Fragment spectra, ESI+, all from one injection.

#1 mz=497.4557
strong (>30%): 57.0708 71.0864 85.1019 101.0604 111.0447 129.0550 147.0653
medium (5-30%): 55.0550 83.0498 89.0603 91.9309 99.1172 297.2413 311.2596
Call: Ion formula C31H61O4+; adduct and structure open. tR 13.1 min.
Peak formulas, by exact mass: 55.0550 C4H7+; 57.0708 C4H9+; 71.0864 C5H11+; 83.0498 C5H7O+; 85.1019 C6H13+; 99.1172 C7H15+; 101.0604 C5H9O2+; 111.0447 C6H7O2+; 129.0550 C6H9O3+; 147.0653 C6H11O4+; 311.2596 C19H35O3+

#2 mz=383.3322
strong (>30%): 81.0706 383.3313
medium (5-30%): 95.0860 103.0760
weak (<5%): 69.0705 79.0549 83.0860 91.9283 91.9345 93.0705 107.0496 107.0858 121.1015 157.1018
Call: Best ion formula, uncertain: C27H43O+. Another ion of the same compound would help confirm this. tR 13.1 min.
Peak formulas, by exact mass: 69.0705 C5H9+; 79.0549 C6H7+; 81.0706 C6H9+; 83.0860 C6H11+; 93.0705 C7H9+; 95.0860 C7H11+; 107.0496 C7H7O+; 107.0858 C8H11+; 121.1015 C9H13+; 157.1018 C12H13+; 383.3313 precursor

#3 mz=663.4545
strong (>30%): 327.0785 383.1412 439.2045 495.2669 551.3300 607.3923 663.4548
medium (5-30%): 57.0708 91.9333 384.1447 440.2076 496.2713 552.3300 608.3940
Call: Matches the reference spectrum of Tris(2,4-di-tert-butylphenyl)phosphate. Formula C42H63O4P, ion [M+H]+, structure CC(C)(C)c1ccc(OP(=O)(Oc2ccc(C(C)(C)C)cc2C(C)(C)C)Oc2ccc(C(C)(C)C)cc2C(C)(C)C)c(C(C)(C)C)c1. tR 13.2 min.
Peak formulas, by exact mass: 327.0785 C18H16O4P+; 383.1412 C22H24O4P+; 439.2045 C26H32O4P+; 495.2669 C30H40O4P+; 551.3300 C34H48O4P+; 607.3923 C38H56O4P+ (loss of C4H8); 663.4548 precursor

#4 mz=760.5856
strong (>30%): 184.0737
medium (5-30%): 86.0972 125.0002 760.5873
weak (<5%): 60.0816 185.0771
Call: Fragments are those of a phosphatidylcholine. Mass fits PC 34:1, C42H82NO8P, as [M+H]+. tR 13.2 min.
Peak formulas, by exact mass: 86.0972 C5H12N+; 125.0002 C2H6O4P+; 760.5873 precursor

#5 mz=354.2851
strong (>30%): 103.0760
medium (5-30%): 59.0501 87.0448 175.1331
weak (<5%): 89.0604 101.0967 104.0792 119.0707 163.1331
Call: Likely formula C17H36O6 ([M+NH4]+, ion C17H40NO6+). tR 13.2 min.
Chance of each structure for C17H36O6 [M+NH4]+: CCCCOCCOCCOCOCCOCCOCCCC (0.42); none of these (0.58)
Peak formulas, by exact mass: 59.0501 C3H7O+; 87.0448 C4H7O2+; 103.0760 C5H11O2+; 175.1331 C9H19O3+

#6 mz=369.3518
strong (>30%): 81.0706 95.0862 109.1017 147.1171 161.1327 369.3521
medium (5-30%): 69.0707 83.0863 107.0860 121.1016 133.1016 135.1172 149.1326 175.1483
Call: Ion formula C27H45+; adduct and structure open. Likely class: Steroids and steroid derivatives. tR 13.2 min.
Peak formulas, by exact mass: 69.0707 C5H9+; 81.0706 C6H9+; 83.0863 C6H11+; 95.0862 C7H11+; 107.0860 C8H11+; 109.1017 C8H13+; 121.1016 C9H13+; 133.1016 C10H13+; 135.1172 C10H15+; 147.1171 C11H15+; 149.1326 C11H17+; 161.1327 C12H17+; 175.1483 C13H19+; 369.3521 precursor

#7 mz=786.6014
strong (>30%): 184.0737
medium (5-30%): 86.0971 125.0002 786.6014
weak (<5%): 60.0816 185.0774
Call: PC 36:2, C44H84NO8P, [M+H]+; phosphatidylcholine by its class-specific fragments. tR 13.2 min.
Peak formulas, by exact mass: 86.0971 C5H12N+; 125.0002 C2H6O4P+; 786.6014 precursor

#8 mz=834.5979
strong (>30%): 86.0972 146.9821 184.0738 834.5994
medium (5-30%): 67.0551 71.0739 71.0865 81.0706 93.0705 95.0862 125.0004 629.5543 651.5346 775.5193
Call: Ion formula C46H86NNaO8P+; adduct and structure open. tR 13.2 min.
Peak formulas, by exact mass: 67.0551 C5H7+; 71.0865 C5H11+; 81.0706 C6H9+; 86.0972 C5H12N+; 93.0705 C7H9+; 95.0862 C7H11+; 146.9821 C2H5NaO4P+; 834.5994 precursor

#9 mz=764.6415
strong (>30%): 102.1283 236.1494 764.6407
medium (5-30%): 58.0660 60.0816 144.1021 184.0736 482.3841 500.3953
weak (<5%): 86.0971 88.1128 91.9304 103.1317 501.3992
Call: Level 3: DGTS 36:2 | C46H85NO7 | [M+H]+. tR 13.2 min.
Peak formulas, by exact mass: 58.0660 C3H8N+; 88.1128 C5H14N+; 102.1283 C6H16N+; 144.1021 C7H14NO2+; 236.1494 C10H22NO5+; 482.3841 C28H52NO5+; 500.3953 C28H54NO6+; 764.6407 precursor

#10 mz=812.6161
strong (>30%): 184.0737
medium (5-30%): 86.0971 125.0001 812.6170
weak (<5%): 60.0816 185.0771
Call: Level 3: PC 38:3 | C46H86NO8P | [M+H]+. tR 13.2 min.
Peak formulas, by exact mass: 86.0971 C5H12N+; 125.0001 C2H6O4P+; 812.6170 precursor

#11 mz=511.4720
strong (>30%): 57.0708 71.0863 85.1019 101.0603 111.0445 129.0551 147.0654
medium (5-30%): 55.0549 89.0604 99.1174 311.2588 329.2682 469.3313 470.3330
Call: Ion formula C32H63O4+; adduct and structure open. tR 13.3 min.
Peak formulas, by exact mass: 55.0549 C4H7+; 57.0708 C4H9+; 71.0863 C5H11+; 85.1019 C6H13+; 99.1174 C7H15+; 101.0603 C5H9O2+; 111.0445 C6H7O2+; 129.0551 C6H9O3+; 147.0654 C6H11O4+; 311.2588 C19H35O3+; 329.2682 C19H37O4+

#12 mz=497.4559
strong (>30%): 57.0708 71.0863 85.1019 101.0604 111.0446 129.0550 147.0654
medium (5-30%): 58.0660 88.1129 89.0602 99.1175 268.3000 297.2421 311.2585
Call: Ion formula C31H61O4+; adduct and structure open. Likely class: Fatty Acyls. tR 13.3 min.
Peak formulas, by exact mass: 57.0708 C4H9+; 71.0863 C5H11+; 85.1019 C6H13+; 99.1175 C7H15+; 101.0604 C5H9O2+; 111.0446 C6H7O2+; 129.0550 C6H9O3+; 147.0654 C6H11O4+; 297.2421 C18H33O3+; 311.2585 C19H35O3+

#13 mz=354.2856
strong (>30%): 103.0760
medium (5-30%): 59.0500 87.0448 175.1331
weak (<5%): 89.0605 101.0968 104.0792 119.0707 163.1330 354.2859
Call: Likely formula C17H36O6 ([M+NH4]+, ion C17H40NO6+). tR 13.3 min.
Chance of each structure for C17H36O6 [M+NH4]+: CCCCOCCOCCOCOCCOCCOCCCC (0.42); none of these (0.58)
Peak formulas, by exact mass: 59.0500 C3H7O+; 87.0448 C4H7O2+; 103.0760 C5H11O2+; 175.1331 C9H19O3+; 354.2859 precursor

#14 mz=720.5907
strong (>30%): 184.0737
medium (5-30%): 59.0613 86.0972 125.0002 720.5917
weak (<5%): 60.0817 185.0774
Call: [M+H]+ of PC O-32:0, C40H82NO7P (rule-based lipid annotation). tR 13.4 min.
Peak formulas, by exact mass: 86.0972 C5H12N+; 125.0002 C2H6O4P+; 720.5917 precursor

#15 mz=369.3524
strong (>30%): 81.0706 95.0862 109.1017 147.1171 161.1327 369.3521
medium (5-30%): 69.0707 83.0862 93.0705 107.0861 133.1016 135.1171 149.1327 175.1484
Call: Ion formula C27H45+; adduct and structure open. tR 13.4 min.
Peak formulas, by exact mass: 69.0707 C5H9+; 81.0706 C6H9+; 83.0862 C6H11+; 93.0705 C7H9+; 95.0862 C7H11+; 107.0861 C8H11+; 109.1017 C8H13+; 133.1016 C10H13+; 135.1171 C10H15+; 147.1171 C11H15+; 149.1327 C11H17+; 161.1327 C12H17+; 175.1484 C13H19+; 369.3521 precursor

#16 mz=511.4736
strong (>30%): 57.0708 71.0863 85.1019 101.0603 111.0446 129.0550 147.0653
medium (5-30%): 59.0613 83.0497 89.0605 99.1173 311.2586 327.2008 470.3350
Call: Ion formula C32H63O4+; adduct and structure open. Likely class: Fatty Acyls. tR 13.4 min.
Peak formulas, by exact mass: 57.0708 C4H9+; 71.0863 C5H11+; 83.0497 C5H7O+; 85.1019 C6H13+; 99.1173 C7H15+; 101.0603 C5H9O2+; 111.0446 C6H7O2+; 129.0550 C6H9O3+; 147.0653 C6H11O4+; 311.2586 C19H35O3+

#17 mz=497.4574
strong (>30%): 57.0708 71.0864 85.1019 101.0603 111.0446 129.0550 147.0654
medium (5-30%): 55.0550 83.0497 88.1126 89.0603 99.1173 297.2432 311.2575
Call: Ion formula C31H61O4+; adduct and structure open. tR 13.5 min.
Peak formulas, by exact mass: 55.0550 C4H7+; 57.0708 C4H9+; 71.0864 C5H11+; 83.0497 C5H7O+; 85.1019 C6H13+; 99.1173 C7H15+; 101.0603 C5H9O2+; 111.0446 C6H7O2+; 129.0550 C6H9O3+; 147.0654 C6H11O4+; 297.2432 C18H33O3+; 311.2575 C19H35O3+

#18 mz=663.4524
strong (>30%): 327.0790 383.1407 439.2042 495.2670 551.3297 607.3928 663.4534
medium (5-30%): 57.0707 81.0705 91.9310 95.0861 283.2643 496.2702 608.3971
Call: [M+H]+ of C42H63O4P. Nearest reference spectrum Tris(2,4-di-tert-butylphenyl)phosphate, CC(C)(C)c1ccc(OP(=O)(Oc2ccc(C(C)(C)C)cc2C(C)(C)C)Oc2ccc(C(C)(C)C)cc2C(C)(C)C)c(C(C)(C)C)c1; the fit is partial, so an isomer is as likely. tR 13.5 min.
Peak formulas, by exact mass: 327.0790 C18H16O4P+; 383.1407 C22H24O4P+; 439.2042 C26H32O4P+; 495.2670 C30H40O4P+; 551.3297 C34H48O4P+; 607.3928 C38H56O4P+ (loss of C4H8); 663.4534 precursor

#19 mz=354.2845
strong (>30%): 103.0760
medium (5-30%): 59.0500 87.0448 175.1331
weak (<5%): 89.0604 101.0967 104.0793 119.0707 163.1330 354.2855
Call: Likely formula C17H36O6 ([M+NH4]+, ion C17H40NO6+). Likely class: Organooxygen compounds. tR 13.5 min.
Chance of each structure for C17H36O6 [M+NH4]+: CCCCOCCOCCOCOCCOCCOCCCC (0.42); none of these (0.58)
Peak formulas, by exact mass: 59.0500 C3H7O+; 87.0448 C4H7O2+; 103.0760 C5H11O2+; 175.1331 C9H19O3+; 354.2855 precursor

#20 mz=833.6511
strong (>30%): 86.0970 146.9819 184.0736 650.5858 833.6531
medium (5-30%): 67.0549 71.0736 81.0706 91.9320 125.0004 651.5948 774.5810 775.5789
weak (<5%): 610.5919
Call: Ion formula C47H91N2NaO6P+; adduct and structure open. tR 13.5 min.
Peak formulas, by exact mass: 67.0549 C5H7+; 81.0706 C6H9+; 86.0970 C5H12N+; 774.5810 C44H82NNaO6P+ (loss of C3H9N); 775.5789 C43H81N2NaO6P+ (loss of C4H10); 833.6531 precursor

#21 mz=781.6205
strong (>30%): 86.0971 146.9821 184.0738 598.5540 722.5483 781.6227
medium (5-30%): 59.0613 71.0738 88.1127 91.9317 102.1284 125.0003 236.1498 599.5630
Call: Ion formula C43H87N2NaO6P+; adduct and structure open. tR 13.5 min.
Peak formulas, by exact mass: 59.0613 C2H7N2+; 86.0971 C5H12N+; 88.1127 C5H14N+; 102.1284 C6H16N+; 722.5483 C40H78NNaO6P+ (loss of C3H9N); 781.6227 precursor

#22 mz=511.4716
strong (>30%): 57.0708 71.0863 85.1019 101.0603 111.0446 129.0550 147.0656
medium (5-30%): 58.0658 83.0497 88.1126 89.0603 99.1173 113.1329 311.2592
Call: Ion formula C32H63O4+; adduct and structure open. tR 13.6 min.
Peak formulas, by exact mass: 57.0708 C4H9+; 71.0863 C5H11+; 83.0497 C5H7O+; 85.1019 C6H13+; 99.1173 C7H15+; 101.0603 C5H9O2+; 111.0446 C6H7O2+; 113.1329 C8H17+; 129.0550 C6H9O3+; 147.0656 C6H11O4+; 311.2592 C19H35O3+

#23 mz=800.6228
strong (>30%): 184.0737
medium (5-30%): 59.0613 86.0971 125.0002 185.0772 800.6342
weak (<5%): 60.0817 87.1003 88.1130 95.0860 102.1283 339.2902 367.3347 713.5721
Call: Likely formula C45H86NO8P ([M+H]+, ion C45H87NO8P+). tR 13.6 min.
Peak formulas, by exact mass: 86.0971 C5H12N+; 102.1283 C6H16N+; 125.0002 C2H6O4P+

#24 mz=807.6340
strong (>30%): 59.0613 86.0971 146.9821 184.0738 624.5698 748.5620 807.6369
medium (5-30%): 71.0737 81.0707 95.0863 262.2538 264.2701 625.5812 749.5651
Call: [M+Na]+ of SM 40:2;O2, C45H89N2O6P. tR 13.6 min.
Peak formulas, by exact mass: 59.0613 C2H7N2+; 81.0707 C6H9+; 86.0971 C5H12N+; 95.0863 C7H11+; 264.2701 C18H34N+; 748.5620 C42H80NNaO6P+ (loss of C3H9N); 807.6369 precursor

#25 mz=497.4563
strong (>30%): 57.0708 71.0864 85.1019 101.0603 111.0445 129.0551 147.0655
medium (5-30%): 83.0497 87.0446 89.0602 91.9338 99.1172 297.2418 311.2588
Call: Ion formula C31H61O4+; adduct and structure open. tR 13.6 min.
Peak formulas, by exact mass: 57.0708 C4H9+; 71.0864 C5H11+; 83.0497 C5H7O+; 85.1019 C6H13+; 87.0446 C4H7O2+; 99.1172 C7H15+; 101.0603 C5H9O2+; 111.0445 C6H7O2+; 129.0551 C6H9O3+; 147.0655 C6H11O4+; 297.2418 C18H33O3+; 311.2588 C19H35O3+

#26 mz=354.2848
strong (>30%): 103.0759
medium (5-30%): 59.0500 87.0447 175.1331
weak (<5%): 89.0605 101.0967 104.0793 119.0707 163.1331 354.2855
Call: Likely formula C17H36O6 ([M+NH4]+, ion C17H40NO6+). tR 13.6 min.
Chance of each structure for C17H36O6 [M+NH4]+: CCCCOCCOCCOCOCCOCCOCCCC (0.42); none of these (0.58)
Peak formulas, by exact mass: 59.0500 C3H7O+; 87.0447 C4H7O2+; 103.0759 C5H11O2+; 175.1331 C9H19O3+; 354.2855 precursor

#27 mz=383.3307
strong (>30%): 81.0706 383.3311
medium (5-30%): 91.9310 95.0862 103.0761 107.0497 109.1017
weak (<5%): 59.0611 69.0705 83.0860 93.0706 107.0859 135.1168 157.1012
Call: [M+H]+ of C27H42O; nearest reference CC(C)CCCC(C)C1CCC2C3=CC=C4CC(=O)CCC4(C)C3CCC21C, or a close isomer. tR 13.7 min.
Peak formulas, by exact mass: 81.0706 C6H9+; 83.0860 C6H11+; 93.0706 C7H9+; 95.0862 C7H11+; 107.0497 C7H7O+; 107.0859 C8H11+; 109.1017 C8H13+; 135.1168 C10H15+; 157.1012 C12H13+; 383.3311 precursor

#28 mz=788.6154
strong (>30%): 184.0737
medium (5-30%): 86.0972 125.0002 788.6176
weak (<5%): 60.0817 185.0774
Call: Level 3: PC 36:1 | C44H86NO8P | [M+H]+. tR 13.7 min.
Peak formulas, by exact mass: 86.0972 C5H12N+; 125.0002 C2H6O4P+; 788.6176 precursor

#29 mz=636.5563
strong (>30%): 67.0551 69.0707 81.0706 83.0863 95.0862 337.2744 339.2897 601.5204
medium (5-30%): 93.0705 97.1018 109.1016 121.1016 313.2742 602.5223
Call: Head-group and chain ions give diacylglycerol: DG 18:1_18:2, C39H70O5, [M+NH4]+. tR 13.7 min.
Peak formulas, by exact mass: 67.0551 C5H7+; 69.0707 C5H9+; 81.0706 C6H9+; 83.0863 C6H11+; 93.0705 C7H9+; 95.0862 C7H11+; 97.1018 C7H13+; 109.1016 C8H13+; 121.1016 C9H13+; 313.2742 C19H37O3+; 337.2744 C21H37O3+; 339.2897 C21H39O3+; 601.5204 C39H69O4+ (loss of H2O + NH3)

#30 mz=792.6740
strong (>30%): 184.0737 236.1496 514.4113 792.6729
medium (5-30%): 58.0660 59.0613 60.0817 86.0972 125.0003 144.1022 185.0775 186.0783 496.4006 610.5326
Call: Level 3: DGTS 38:2 | C48H89NO7 | [M+H]+. tR 13.7 min.
Peak formulas, by exact mass: 58.0660 C3H8N+; 144.1022 C7H14NO2+; 236.1496 C10H22NO5+; 496.4006 C29H54NO5+; 514.4113 C29H56NO6+; 792.6729 precursor

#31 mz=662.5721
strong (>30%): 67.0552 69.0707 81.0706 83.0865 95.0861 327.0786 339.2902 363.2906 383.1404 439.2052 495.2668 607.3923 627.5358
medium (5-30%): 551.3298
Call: diacylglycerol; DG 18:1_20:3; C41H72O5; [M+NH4]+. Chain lengths come from the fragments; sn-positions and double-bond positions are open. tR 13.7 min.
Peak formulas, by exact mass: 67.0552 C5H7+; 69.0707 C5H9+; 81.0706 C6H9+; 83.0865 C6H11+; 95.0861 C7H11+; 339.2902 C21H39O3+; 363.2906 C23H39O3+; 627.5358 C41H71O4+ (loss of H2O + NH3)

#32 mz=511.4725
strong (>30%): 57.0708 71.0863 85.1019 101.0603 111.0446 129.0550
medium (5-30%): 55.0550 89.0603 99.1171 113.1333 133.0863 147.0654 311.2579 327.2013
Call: Ion formula C32H63O4+; adduct and structure open. tR 13.7 min.
Peak formulas, by exact mass: 55.0550 C4H7+; 57.0708 C4H9+; 71.0863 C5H11+; 85.1019 C6H13+; 99.1171 C7H15+; 101.0603 C5H9O2+; 111.0446 C6H7O2+; 113.1333 C8H17+; 129.0550 C6H9O3+; 147.0654 C6H11O4+; 311.2579 C19H35O3+

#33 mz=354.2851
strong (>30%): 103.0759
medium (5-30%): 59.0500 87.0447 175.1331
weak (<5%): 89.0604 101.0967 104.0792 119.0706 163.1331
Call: Likely formula C17H36O6 ([M+NH4]+, ion C17H40NO6+). tR 13.8 min.
Chance of each structure for C17H36O6 [M+NH4]+: CCCCOCCOCCOCOCCOCCOCCCC (0.42); none of these (0.58)
Peak formulas, by exact mass: 59.0500 C3H7O+; 87.0447 C4H7O2+; 103.0759 C5H11O2+; 175.1331 C9H19O3+

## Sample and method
Instrument: Q-Exactive
Preparation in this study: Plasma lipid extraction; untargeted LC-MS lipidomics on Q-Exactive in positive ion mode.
Run type: pooled QC
Study: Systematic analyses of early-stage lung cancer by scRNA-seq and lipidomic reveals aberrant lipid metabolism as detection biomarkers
